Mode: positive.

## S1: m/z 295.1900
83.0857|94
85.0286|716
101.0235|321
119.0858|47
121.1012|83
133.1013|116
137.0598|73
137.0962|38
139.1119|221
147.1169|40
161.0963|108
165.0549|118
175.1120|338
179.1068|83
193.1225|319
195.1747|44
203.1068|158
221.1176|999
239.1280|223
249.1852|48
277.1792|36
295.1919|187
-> Tentative: 6-Gingerol (C17H26O4, [M+H]+), CCCCCC(O)CC(=O)CCc1ccc(O)c(OC)c1, or a close isomer. tR 9.6 min.
Peaks: 85.0286 C4H5O2+; 101.0235 C4H5O3+; 121.1012 C9H13+; 139.1119 C9H15O+; 165.0549 C9H9O3+; 175.1120 C12H15O+; 179.1068 C11H15O2+; 193.1225 C12H17O2+; 221.1176 C13H17O3+ (loss of C4H10O); 239.1280 C13H19O4+ (loss of C4H8); 295.1919 C17H27O4+ (precursor)

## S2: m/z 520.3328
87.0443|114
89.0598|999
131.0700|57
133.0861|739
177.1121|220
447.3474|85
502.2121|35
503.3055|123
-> Level 3: C22H46O12 | [M+NH4]+ | undecaethylene glycol or isomer | C(COCCOCCOCCOCCOCCO)OCCOCCOCCOCCOCCO. tR 4.2 min.
Peaks: 87.0443 C4H7O2+; 89.0598 C4H9O2+; 131.0700 C6H11O3+; 177.1121 C8H17O4+; 503.3055 C22H47O12+ (loss of NH3)

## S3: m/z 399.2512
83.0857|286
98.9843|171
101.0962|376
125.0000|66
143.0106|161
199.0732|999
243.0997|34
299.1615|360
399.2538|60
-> Neutral formula C18H39O7P ([M+H]+); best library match Tri(butoxyethyl)phosphate, SMILES CCCCOCCOP(=O)(OCCOCCCC)OCCOCCCC. tR 10.4 min.
Peaks: 83.0857 C6H11+; 98.9843 H4O4P+; 101.0962 C6H13O+ (*CCOCCCC); 125.0000 C2H6O4P+; 143.0106 C2H8O5P+; 199.0732 C6H16O5P+; 243.0997 C8H20O6P+; 299.1615 C12H28O6P+ (*OP(=O)(OCCOCCCC)OCCOCCCC); 399.2538 C18H40O7P+ (precursor)

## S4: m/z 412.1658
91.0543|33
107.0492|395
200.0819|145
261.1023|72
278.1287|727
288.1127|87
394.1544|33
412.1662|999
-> [M+H]+ of Coelenteramide (C25H21N3O3); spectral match. OC(Cc1ccc(O)cc1)=Nc1ncc(-c2ccc(O)cc2)nc1Cc1ccccc1. tR 7.9 min.
Peaks: 91.0543 C7H7+ benzyl/tropylium; 107.0492 C7H7O+ hydroxybenzyl; 200.0819 C11H10N3O+; 261.1023 C17H13N2O+ (*c1ncc(-c2ccc(O)cc2)nc1Cc1ccccc1); 278.1287 C17H16N3O+; 288.1127 C18H14N3O+; 394.1544 C25H20N3O2+ (loss of H2O); 412.1662 C25H22N3O3+ (precursor)

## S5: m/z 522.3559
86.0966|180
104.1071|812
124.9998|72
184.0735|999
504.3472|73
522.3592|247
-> LPC 18:1, C26H52NO7P, [M+H]+; lysophosphatidylcholine by its class-specific fragments. tR 10.4 min.
Peaks: 86.0966 C5H12N+; 104.1071 C5H14NO+; 124.9998 C2H6O4P+; 184.0735 C5H15NO4P+; 504.3472 C26H51NO6P+ (loss of H2O); 522.3592 C26H53NO7P+ (precursor)

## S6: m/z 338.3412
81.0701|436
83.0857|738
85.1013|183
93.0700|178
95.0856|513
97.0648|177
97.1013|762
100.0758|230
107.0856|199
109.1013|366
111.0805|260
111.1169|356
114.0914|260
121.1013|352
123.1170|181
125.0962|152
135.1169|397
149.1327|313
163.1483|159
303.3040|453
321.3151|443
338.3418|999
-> C22H43NO, seen as [M+H]+: FA 22:1 amide. tR 12.4 min.
Peaks: 81.0701 C6H9+; 83.0857 C6H11+; 85.1013 C6H13+; 93.0700 C7H9+; 95.0856 C7H11+; 97.0648 C6H9O+; 97.1013 C7H13+; 100.0758 C5H10NO+; 107.0856 C8H11+; 109.1013 C8H13+; 111.0805 C7H11O+; 111.1169 C8H15+; 114.0914 C6H12NO+; 121.1013 C9H13+; 123.1170 C9H15+; 125.0962 C8H13O+; 135.1169 C10H15+; 149.1327 C11H17+; 163.1483 C12H19+; 303.3040 C22H39+ (loss of H2O + NH3); 321.3151 C22H41O+ (loss of NH3); 338.3418 C22H44NO+ (precursor)

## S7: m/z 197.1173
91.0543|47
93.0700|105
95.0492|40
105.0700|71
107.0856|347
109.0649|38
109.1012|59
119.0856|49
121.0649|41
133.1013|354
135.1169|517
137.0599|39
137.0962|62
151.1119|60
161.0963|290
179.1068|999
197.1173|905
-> Neutral formula C11H16O3 ([M+H]+); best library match Loliolide, SMILES CC1(C)CC(O)CC2(C)OC(=O)C=C12. tR 4.9 min.
Peaks: 91.0543 C7H7+; 93.0700 C7H9+; 95.0492 C6H7O+; 105.0700 C8H9+ (loss of C3H8O3); 107.0856 C8H11+ (loss of C3H6O3); 109.0649 C7H9O+ (loss of C4H8O2); 109.1012 C8H13+ (loss of C3H4O3); 119.0856 C9H11+ (loss of C2H6O3); 121.0649 C8H9O+ (loss of C3H8O2); 135.1169 C10H15+ (loss of CH2O3); 137.0599 C8H9O2+ (loss of C3H8O); 137.0962 C9H13O+ (loss of C2H4O2); 151.1119 C10H15O+ (loss of CH2O2); 161.0963 C11H13O+ (loss of 2 H2O); 179.1068 C11H15O2+ (loss of H2O); 197.1173 C11H17O3+ (precursor)

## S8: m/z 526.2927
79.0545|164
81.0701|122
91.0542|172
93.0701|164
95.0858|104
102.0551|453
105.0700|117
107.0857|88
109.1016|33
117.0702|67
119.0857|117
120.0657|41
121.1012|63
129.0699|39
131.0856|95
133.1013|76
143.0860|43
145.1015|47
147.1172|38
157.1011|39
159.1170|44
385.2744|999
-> Fragments are those of a lysophosphatidylethanolamine. Mass fits LPE 22:6, C27H44NO7P, as [M+H]+. The chain is known only by its carbons and double bonds. tR 9.9 min.
Peaks: 79.0545 C6H7+; 81.0701 C6H9+; 91.0542 C7H7+; 93.0701 C7H9+; 95.0858 C7H11+; 102.0551 C4H8NO2+; 105.0700 C8H9+; 107.0857 C8H11+; 117.0702 C9H9+; 119.0857 C9H11+; 120.0657 C4H10NO3+; 121.1012 C9H13+; 131.0856 C10H11+; 143.0860 C11H11+; 159.1170 C12H15+; 385.2744 C25H37O3+

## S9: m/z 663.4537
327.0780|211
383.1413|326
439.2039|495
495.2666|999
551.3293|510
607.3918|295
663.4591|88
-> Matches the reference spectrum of Tris(2,4-di-tert-butylphenyl)phosphate. Formula C42H63O4P, ion [M+H]+, structure CC(C)(C)c1cc(C(C)(C)C)ccc1OP(=O)(Oc1ccc(C(C)(C)C)cc1C(C)(C)C)Oc1ccc(C(C)(C)C)cc1C(C)(C)C. tR 11.5 min.
Peaks: 383.1413 C22H24O4P+; 439.2039 C26H32O4P+; 495.2666 C30H40O4P+; 551.3293 C34H48O4P+; 607.3918 C38H56O4P+ (loss of C4H8); 663.4591 C42H64O4P+ (precursor)

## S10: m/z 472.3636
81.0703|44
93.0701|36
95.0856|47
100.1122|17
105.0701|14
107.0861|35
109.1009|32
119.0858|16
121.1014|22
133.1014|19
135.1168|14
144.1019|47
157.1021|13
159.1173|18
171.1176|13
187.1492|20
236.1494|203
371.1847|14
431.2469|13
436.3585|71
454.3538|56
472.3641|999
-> [M+H]+ of LDGTS 16:1, C26H49NO6 (rule-based lipid annotation). tR 10.2 min.
Peaks: 81.0703 C6H9+; 93.0701 C7H9+; 95.0856 C7H11+; 100.1122 C6H14N+; 105.0701 C8H9+; 107.0861 C8H11+; 109.1009 C8H13+; 119.0858 C9H11+; 121.1014 C9H13+; 135.1168 C10H15+; 144.1019 C7H14NO2+; 159.1173 C12H15+; 187.1492 C14H19+; 236.1494 C10H22NO5+; 454.3538 C26H48NO5+ (loss of H2O); 472.3641 C26H50NO6+ (precursor)

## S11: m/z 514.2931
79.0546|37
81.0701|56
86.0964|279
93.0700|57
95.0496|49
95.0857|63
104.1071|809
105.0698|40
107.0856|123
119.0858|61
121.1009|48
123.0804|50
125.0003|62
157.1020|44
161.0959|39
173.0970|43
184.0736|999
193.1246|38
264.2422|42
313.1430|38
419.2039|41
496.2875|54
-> LPC 18:5, C26H44NO7P, [M+H]+; lysophosphatidylcholine by its class-specific fragments. Double-bond position and branching are not determined. tR 9.4 min.
Peaks: 81.0701 C6H9+; 86.0964 C5H12N+; 93.0700 C7H9+; 95.0496 C6H7O+; 95.0857 C7H11+; 104.1071 C5H14NO+; 105.0698 C8H9+; 107.0856 C8H11+; 119.0858 C9H11+; 121.1009 C9H13+; 123.0804 C8H11O+; 125.0003 C2H6O4P+; 184.0736 C5H15NO4P+

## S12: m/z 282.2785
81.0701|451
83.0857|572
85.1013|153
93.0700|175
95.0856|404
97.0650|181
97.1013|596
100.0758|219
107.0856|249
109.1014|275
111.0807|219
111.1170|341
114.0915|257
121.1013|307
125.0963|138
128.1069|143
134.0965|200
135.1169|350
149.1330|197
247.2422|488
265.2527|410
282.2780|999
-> FA 18:1 amide, C18H35NO, [M+H]+ (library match). tR 11.2 min.
Peaks: 81.0701 C6H9+; 83.0857 C6H11+; 85.1013 C6H13+; 93.0700 C7H9+; 95.0856 C7H11+; 97.0650 C6H9O+; 97.1013 C7H13+; 100.0758 C5H10NO+; 107.0856 C8H11+; 109.1014 C8H13+; 111.0807 C7H11O+; 111.1170 C8H15+; 114.0915 C6H12NO+; 121.1013 C9H13+; 125.0963 C8H13O+; 128.1069 C7H14NO+; 135.1169 C10H15+; 149.1330 C11H17+; 247.2422 C18H31+ (loss of H2O + NH3); 265.2527 C18H33O+ (loss of NH3); 282.2780 C18H36NO+ (precursor)

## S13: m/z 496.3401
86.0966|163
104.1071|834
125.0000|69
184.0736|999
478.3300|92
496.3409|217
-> Fragments are those of a lysophosphatidylcholine. Mass fits LPC 16:0, C24H50NO7P, as [M+H]+. tR 10.2 min.
Peaks: 86.0966 C5H12N+; 104.1071 C5H14NO+; 125.0000 C2H6O4P+; 184.0736 C5H15NO4P+; 478.3300 C24H49NO6P+ (loss of H2O); 496.3409 C24H51NO7P+ (precursor)

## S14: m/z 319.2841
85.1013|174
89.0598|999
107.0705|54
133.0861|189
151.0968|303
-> Level 3: C18H38O4 | [M+H]+ | Triethylene Glycol Monododecyl Ether or isomer | C(O)COCCOCCOCCCCCCCCCCCC Branching and double-bond position are not determined by this spectrum. tR 10.9 min.
Peaks: 85.1013 C6H13+; 107.0705 C4H11O3+; 151.0968 C6H15O4+

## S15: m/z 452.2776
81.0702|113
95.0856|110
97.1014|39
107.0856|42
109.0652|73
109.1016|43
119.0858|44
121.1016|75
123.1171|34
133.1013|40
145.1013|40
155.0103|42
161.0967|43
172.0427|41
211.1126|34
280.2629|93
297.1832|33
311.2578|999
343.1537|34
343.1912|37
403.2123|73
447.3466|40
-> Level 3: LPE 16:1 | C21H42NO7P | [M+H]+. Double-bond position and branching are not determined. tR 9.8 min.
Peaks: 81.0702 C6H9+; 95.0856 C7H11+; 107.0856 C8H11+; 109.0652 C7H9O+; 109.1016 C8H13+; 119.0858 C9H11+; 121.1016 C9H13+; 155.0103 C3H8O5P+; 161.0967 C11H13O+; 280.2629 C18H34NO+; 311.2578 C19H35O3+

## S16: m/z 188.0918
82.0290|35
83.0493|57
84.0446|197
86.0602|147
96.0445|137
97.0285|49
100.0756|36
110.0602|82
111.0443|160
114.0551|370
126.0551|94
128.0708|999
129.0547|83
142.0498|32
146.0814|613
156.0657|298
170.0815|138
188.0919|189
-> Tentative: Alaremycin 2 (C8H13NO4, [M+H]+), CC(=O)NC(C)C(=O)CCC(=O)O, or a close isomer. tR 1.3 min.
Peaks: 83.0493 C5H7O+; 86.0602 C4H8NO+; 100.0756 C5H10NO+ (loss of C3H4O3); 110.0602 C6H8NO+ (loss of C2H6O3); 111.0443 C6H7O2+ (loss of C2H7NO2); 128.0708 C6H10NO2+ (loss of C2H4O2); 129.0547 C6H9O3+ (loss of C2H5NO); 146.0814 C6H12NO3+ (loss of C2H2O); 170.0815 C8H12NO3+ (loss of H2O); 188.0919 C8H14NO4+ (precursor)

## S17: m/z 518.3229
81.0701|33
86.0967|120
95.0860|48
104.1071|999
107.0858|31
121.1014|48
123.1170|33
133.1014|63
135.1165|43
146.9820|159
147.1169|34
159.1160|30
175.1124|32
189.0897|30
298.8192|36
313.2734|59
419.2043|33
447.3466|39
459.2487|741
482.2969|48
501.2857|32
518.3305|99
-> [M+Na]+ of C24H50NO7P. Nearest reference: LPC 16:0; the fit is partial. The spectrum gives chain length, not branching or attachment site. tR 10.2 min.
Peaks: 81.0701 C6H9+; 86.0967 C5H12N+; 95.0860 C7H11+; 104.1071 C5H14NO+; 146.9820 C2H5NaO4P+; 313.2734 C19H37O3+; 459.2487 C21H41NaO7P+ (loss of C3H9N)

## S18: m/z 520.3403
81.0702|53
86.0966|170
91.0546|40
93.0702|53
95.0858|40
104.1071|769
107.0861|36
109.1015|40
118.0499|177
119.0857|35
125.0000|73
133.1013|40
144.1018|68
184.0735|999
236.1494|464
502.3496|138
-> Fragments are those of a lysophosphatidylcholine. Mass fits LPC 18:2, C26H50NO7P, as [M+H]+. tR 10.0 min.
Peaks: 81.0702 C6H9+; 86.0966 C5H12N+; 93.0702 C7H9+; 104.1071 C5H14NO+; 118.0499 C4H8NO3+; 125.0000 C2H6O4P+; 144.1018 C7H14NO2+; 184.0735 C5H15NO4P+

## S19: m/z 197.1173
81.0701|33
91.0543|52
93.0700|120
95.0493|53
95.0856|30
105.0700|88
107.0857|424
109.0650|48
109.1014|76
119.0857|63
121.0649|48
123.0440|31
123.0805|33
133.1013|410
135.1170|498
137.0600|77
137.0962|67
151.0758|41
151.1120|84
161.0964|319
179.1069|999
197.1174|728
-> C11H16O3, seen as [M+H]+. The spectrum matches Loliolide, CC1(C)CC(O)CC2(C)OC(=O)C=C12 (MSI level 2). Stereochemistry is not determined. tR 4.5 min.
Peaks: 81.0701 C6H9+; 91.0543 C7H7+; 93.0700 C7H9+; 95.0493 C6H7O+; 95.0856 C7H11+; 105.0700 C8H9+ (loss of C3H8O3); 107.0857 C8H11+ (loss of C3H6O3); 109.0650 C7H9O+ (loss of C4H8O2); 109.1014 C8H13+ (loss of C3H4O3); 119.0857 C9H11+ (loss of C2H6O3); 121.0649 C8H9O+ (loss of C3H8O2); 123.0440 C7H7O2+ (loss of C4H10O); 123.0805 C8H11O+ (loss of C3H6O2); 135.1170 C10H15+ (loss of CH2O3); 137.0600 C8H9O2+ (loss of C3H8O); 137.0962 C9H13O+ (loss of C2H4O2); 151.0758 C9H11O2+ (loss of C2H6O); 151.1120 C10H15O+ (loss of CH2O2); 161.0964 C11H13O+ (loss of 2 H2O); 179.1069 C11H15O2+ (loss of H2O); 197.1174 C11H17O3+ (precursor)

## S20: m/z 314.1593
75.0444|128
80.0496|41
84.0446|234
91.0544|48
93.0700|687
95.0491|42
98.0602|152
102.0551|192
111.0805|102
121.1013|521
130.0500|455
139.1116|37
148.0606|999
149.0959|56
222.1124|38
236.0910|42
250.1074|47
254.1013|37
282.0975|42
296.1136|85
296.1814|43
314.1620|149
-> [M+H]+ of C15H23NO6; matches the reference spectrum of C(CC(=O)O)C(NCC=C(C)CCC=C(C)C(=O)O)C(=O)O. tR 3.7 min.
Peaks: 75.0444 C3H7O2+; 84.0446 C4H6NO+; 91.0544 C7H7+; 93.0700 C7H9+; 95.0491 C6H7O+; 102.0551 C4H8NO2+; 111.0805 C7H11O+; 121.1013 C9H13+; 130.0500 C5H8NO3+; 139.1116 C9H15O+; 148.0606 C5H10NO4+ (*NC(CCC(=O)O)C(=O)O); 149.0959 C10H13O+; 314.1620 C15H24NO6+ (precursor)

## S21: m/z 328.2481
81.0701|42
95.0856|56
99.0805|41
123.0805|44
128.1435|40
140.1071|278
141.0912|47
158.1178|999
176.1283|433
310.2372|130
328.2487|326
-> C18H33NO4, [M+H]+: CC(C)CC1NC(=O)CCCCCCCC(C)OC(=O)CC1O or an isomer (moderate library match). tR 8.9 min.
Peaks: 123.0805 C8H11O+; 140.1071 C8H14NO+; 158.1178 C8H16NO2+; 176.1283 C8H18NO3+; 310.2372 C18H32NO3+ (loss of H2O); 328.2487 C18H34NO4+ (precursor)

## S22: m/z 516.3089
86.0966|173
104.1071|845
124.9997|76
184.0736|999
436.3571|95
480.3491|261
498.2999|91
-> Fragments are those of a lysophosphatidylcholine. Mass fits LPC 18:4, C26H46NO7P, as [M+H]+. tR 9.5 min.
Peaks: 86.0966 C5H12N+; 104.1071 C5H14NO+; 124.9997 C2H6O4P+; 184.0736 C5H15NO4P+; 498.2999 C26H45NO6P+ (loss of H2O)

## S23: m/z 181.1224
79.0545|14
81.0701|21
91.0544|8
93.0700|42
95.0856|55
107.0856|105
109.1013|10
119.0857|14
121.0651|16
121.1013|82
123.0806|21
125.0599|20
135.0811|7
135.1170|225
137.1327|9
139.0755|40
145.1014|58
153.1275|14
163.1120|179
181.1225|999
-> C11H16O2, seen as [M+H]+. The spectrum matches Dihydroactinidiolide, CC12CCCC(C)(C)C1=CC(=O)O2 (MSI level 2). tR 7.8 min.
Peaks: 79.0545 C6H7+; 81.0701 C6H9+; 91.0544 C7H7+ (loss of C4H10O2); 93.0700 C7H9+ (loss of C4H8O2); 95.0856 C7H11+ (loss of C4H6O2); 107.0856 C8H11+ (loss of C3H6O2); 109.1013 C8H13+ (loss of C3H4O2); 119.0857 C9H11+ (loss of C2H6O2); 121.0651 C8H9O+ (loss of C3H8O); 121.1013 C9H13+ (loss of C2H4O2); 123.0806 C8H11O+ (loss of C3H6O); 125.0599 C7H9O2+ (loss of C4H8); 135.1170 C10H15+ (loss of CH2O2); 137.1327 C10H17+ (loss of CO2); 139.0755 C8H11O2+ (loss of C3H6); 153.1275 C10H17O+ (loss of CO); 163.1120 C11H15O+ (loss of H2O); 181.1225 C11H17O2+ (precursor)

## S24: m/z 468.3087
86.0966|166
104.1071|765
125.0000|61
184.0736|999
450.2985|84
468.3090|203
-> LPC 14:0, C22H46NO7P, [M+H]+; lysophosphatidylcholine by its class-specific fragments. The spectrum gives chain length, not branching or attachment site. tR 9.7 min.
Peaks: 86.0966 C5H12N+; 104.1071 C5H14NO+; 125.0000 C2H6O4P+; 184.0736 C5H15NO4P+; 450.2985 C22H45NO6P+ (loss of H2O); 468.3090 C22H47NO7P+ (precursor)

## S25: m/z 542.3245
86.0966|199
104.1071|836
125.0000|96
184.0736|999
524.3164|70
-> Lipid: LPC 20:5 (C28H48NO7P, [M+H]+). tR 9.8 min.
Peaks: 86.0966 C5H12N+; 104.1071 C5H14NO+; 125.0000 C2H6O4P+; 184.0736 C5H15NO4P+; 524.3164 C28H47NO6P+ (loss of H2O)

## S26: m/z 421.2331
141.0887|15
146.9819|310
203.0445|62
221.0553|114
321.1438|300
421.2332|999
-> Tri(butoxyethyl)phosphate, C18H39O7P, [M+Na]+, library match (level 2). SMILES CCCCOCCOP(=O)(OCCOCCCC)OCCOCCCC. tR 10.4 min.
Peaks: 141.0887 C6H14NaO2+; 146.9819 C2H5NaO4P+; 203.0445 C6H13NaO4P+; 221.0553 C6H15NaO5P+; 321.1438 C12H27NaO6P+; 421.2332 C18H39NaO7P+ (precursor)

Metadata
Source given for the study: environmental samples
Instrument: Q Exactive
Extract: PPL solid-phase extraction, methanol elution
Latitude and longitude as deposited: 34.85 N, 121.49 W
Material: seawater dissolved organic matter
Method: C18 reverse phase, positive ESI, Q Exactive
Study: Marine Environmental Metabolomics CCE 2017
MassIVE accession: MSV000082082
